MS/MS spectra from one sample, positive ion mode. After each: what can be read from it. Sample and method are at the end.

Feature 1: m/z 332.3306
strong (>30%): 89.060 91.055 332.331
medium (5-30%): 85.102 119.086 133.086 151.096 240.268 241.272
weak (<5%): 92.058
[M]+ of C23H42N: Benzyl-dimethyl-tetradecylammonium, CCCCCCCCCCCCCC[N+](C)(C)Cc1ccccc1, or an isomer much like it. RT = 5.5 min.
Peak assignments: 85.102 C6H13+; 91.055 C7H7+; 119.086 C9H11+; 240.268 C16H34N+ (C7H8 lost); 332.331 C23H42N+ (precursor)
Chance of each structure for C23H42N [M]+: Benzyl-dimethyl-tetradecylammonium, CCCCCCCCCCCCCC[N+](C)(C)Cc1ccccc1: 0.90; none of these: 0.10

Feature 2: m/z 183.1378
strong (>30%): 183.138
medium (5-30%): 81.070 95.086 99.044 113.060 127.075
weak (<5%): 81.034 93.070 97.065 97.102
Ion formula C11H19O2+; adduct and structure open. RT = 5.4 min.
Peak assignments: 81.034 C5H5O+ (C6H14O lost); 81.070 C6H9+ (C5H10O2 lost); 93.070 C7H9+ (C4H10O2 lost); 95.086 C7H11+ (C4H8O2 lost); 97.065 C6H9O+ (C5H10O lost); 97.102 C7H13+ (C4H6O2 lost); 99.044 C5H7O2+ (C6H12 lost); 113.060 C6H9O2+ (C5H10 lost); 127.075 C7H11O2+ (C4H8 lost); 183.138 C11H19O2+ (precursor)

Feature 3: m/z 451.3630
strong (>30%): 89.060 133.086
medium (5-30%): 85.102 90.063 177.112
Ion formula C24H51O7+; adduct and structure open. RT = 5.5 min.
Peak assignments: 85.102 C6H13+

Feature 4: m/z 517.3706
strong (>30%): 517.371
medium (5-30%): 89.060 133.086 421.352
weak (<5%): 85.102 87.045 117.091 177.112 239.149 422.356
C26H54NaO8+; most likely C26H54O8 as [M+Na]+. No structure assigned. Class: Organooxygen compounds. This ion alone may not settle the call. RT = 5.5 min.
Peak assignments: 85.102 C6H13+; 87.045 C4H7O2+; 89.060 C4H9O2+; 117.091 C6H13O2+; 177.112 C8H17O4+; 239.149 C10H23O6+; 421.352 C23H49O6+ (C3H5NaO2 lost); 517.371 C26H54NaO8+ (precursor)

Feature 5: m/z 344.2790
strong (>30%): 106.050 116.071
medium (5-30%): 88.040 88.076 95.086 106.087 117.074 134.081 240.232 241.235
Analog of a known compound (CCCCCCCCCCCCCC(=O)NC(CO)C(=O)O); mass difference +28.0313, +C2H4. Likely C19H37NO4, observed as [M+H]+. Probably C2H4 more (chain two carbons longer, or two methyls); the site is not known. The scaffold is a hypothesis. RT = 5.5 min.
Peak assignments: 88.040 C3H6NO2+; 88.076 C4H10NO+; 95.086 C7H11+; 106.050 C3H8NO3+; 106.087 C4H12NO2+; 116.071 C5H10NO2+; 134.081 C5H12NO3+

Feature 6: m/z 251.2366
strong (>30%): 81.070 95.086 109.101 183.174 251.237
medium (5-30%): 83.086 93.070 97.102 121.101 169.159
Ion formula C17H31O+; adduct and structure open. RT = 5.5 min.
Peak assignments: 81.070 C6H9+ (C11H22O lost); 83.086 C6H11+ (C11H20O lost); 93.070 C7H9+ (C10H22O lost); 95.086 C7H11+ (C10H20O lost); 97.102 C7H13+ (C10H18O lost); 109.101 C8H13+ (C9H18O lost); 121.101 C9H13+ (C8H18O lost); 169.159 C11H21O+ (C6H10 lost); 183.174 C12H23O+ (C5H8 lost); 251.237 C17H31O+ (precursor)

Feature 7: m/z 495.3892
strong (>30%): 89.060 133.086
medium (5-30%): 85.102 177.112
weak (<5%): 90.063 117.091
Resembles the [M+H]+ spectrum of Laureth-5 (CCCCCCCCCCCCOCCOCCOCCOCCOCCO, m/z 407.3367); the precursor differs by +C4H8O2. Likely C26H54O8, observed as [M+H]+. The scaffold is a hypothesis. RT = 5.5 min.
Peak assignments: 85.102 C6H13+; 89.060 C4H9O2+; 117.091 C6H13O2+; 177.112 C8H17O4+

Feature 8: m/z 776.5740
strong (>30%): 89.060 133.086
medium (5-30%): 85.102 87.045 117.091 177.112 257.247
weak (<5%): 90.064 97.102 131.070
C38H82NO14+; most likely C38H78O14 as [M+NH4]+. No structure assigned. Class: Organooxygen compounds. RT = 5.5 min.
Peak assignments: 85.102 C6H13+; 87.045 C4H7O2+; 89.060 C4H9O2+; 97.102 C7H13+; 117.091 C6H13O2+; 131.070 C6H11O3+; 177.112 C8H17O4+; 257.247 C16H33O2+
Chance of each structure for C38H78O14 [M+NH4]+: CCCCCCCCCCCCOCCOCCOCCOCCOCCOCCOCCOCCOCCOCCOCCOCCOCCO: 0.30; none of these: 0.70

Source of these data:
Sample origin: Homo sapiens
Instrument: Q Exactive
Study design: The design compares surface locations and body sites by untargeted metabolomics.
Preparation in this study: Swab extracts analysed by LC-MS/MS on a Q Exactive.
Material: skin swab
Study: MS Human habitat Group 3
Keywords: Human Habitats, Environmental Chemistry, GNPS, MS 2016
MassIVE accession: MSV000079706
